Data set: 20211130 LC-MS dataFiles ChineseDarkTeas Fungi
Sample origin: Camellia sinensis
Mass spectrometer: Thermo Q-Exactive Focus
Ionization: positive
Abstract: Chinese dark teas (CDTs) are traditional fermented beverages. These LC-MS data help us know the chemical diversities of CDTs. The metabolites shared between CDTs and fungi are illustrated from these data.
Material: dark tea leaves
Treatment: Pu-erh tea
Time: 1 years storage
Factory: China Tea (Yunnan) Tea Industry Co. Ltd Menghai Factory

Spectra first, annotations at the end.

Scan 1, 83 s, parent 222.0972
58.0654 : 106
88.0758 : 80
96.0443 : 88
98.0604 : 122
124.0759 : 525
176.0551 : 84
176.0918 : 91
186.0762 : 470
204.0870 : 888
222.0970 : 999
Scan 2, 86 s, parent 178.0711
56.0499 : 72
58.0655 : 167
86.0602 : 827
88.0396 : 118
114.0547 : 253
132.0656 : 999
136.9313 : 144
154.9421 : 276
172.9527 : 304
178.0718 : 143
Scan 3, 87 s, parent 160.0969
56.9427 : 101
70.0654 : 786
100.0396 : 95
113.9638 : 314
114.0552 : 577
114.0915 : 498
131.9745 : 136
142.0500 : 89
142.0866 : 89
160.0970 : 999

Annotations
1 (222.0972): Ion C8H16NO6+, likely [M+H]+ of C8H15NO6; structure open.
Structure candidates for C8H15NO6 [M+H]+, most likely first: N-ethyl-3,4,5,6-tetrahydroxyoxane-2-carboxamide, CCNC(=O)C1OC(O)C(O)C(O)C1O (31%); not listed (69%)
Peak formulas, by exact mass: 222.0970 C8H16NO6+ (precursor); 204.0870 C8H14NO5+ loss of H2O; 186.0762 C8H12NO4+ loss of 2 H2O; 176.0918 C7H14NO4+ loss of CH2O2; 176.0551 C6H10NO5+ loss of C2H6O; 124.0759 C7H10NO+ loss of CH6O5; 98.0604 C5H8NO+; 96.0443 C5H6NO+; 88.0758 C4H10NO+; 58.0654 C3H8N+
2 (178.0711): Ion C6H12NO5+, likely [M+H]+ of C6H11NO5; structure open. Likely class: Carboxylic acids and derivatives.
Structure candidates for C6H11NO5 [M+H]+, most likely first: 2-(carboxymethylamino)-3-hydroxybutanoic acid, CC(O)C(NCC(=O)O)C(=O)O (45%); CC(NC(CO)C(=O)O)C(=O)O (in silico) (4%); N-(2-hydroxyethyl)iminodiacetic acid, O=C(O)CN(CCO)CC(=O)O (3%); not listed (48%)
Peak formulas, by exact mass: 178.0718 C6H12NO5+ (precursor); 132.0656 C5H10NO3+ loss of CH2O2; 114.0547 C5H8NO2+ loss of CH2O2 + H2O; 88.0396 C3H6NO2+ loss of C3H6O3; 86.0602 C4H8NO+ loss of C2H4O4; 58.0655 C3H8N+; 56.0499 C3H6N+
3 (160.0969): Ion C7H14NO3+, likely [M+H]+ of C7H13NO3; structure open.
Structure candidates for C7H13NO3 [M+H]+, most likely first: Medicanine, O=C(O)C1CCN1CCCO (42%); 1-(2-hydroxyethyl)pyrrolidine-2-carboxylic acid, O=C(O)C1CCCN1CCO (6%); 1-(1-hydroxyethyl)pyrrolidine-2-carboxylic acid, CC(O)N1CCCC1C(=O)O (5%); not listed (47%)
Peak formulas, by exact mass: 160.0970 C7H14NO3+ (precursor); 142.0866 C7H12NO2+ loss of H2O; 114.0915 C6H12NO+ loss of CH2O2; 114.0552 C5H8NO2+ loss of C2H6O; 100.0396 C4H6NO2+ loss of C3H8O; 70.0654 C4H8N+ loss of C3H6O3
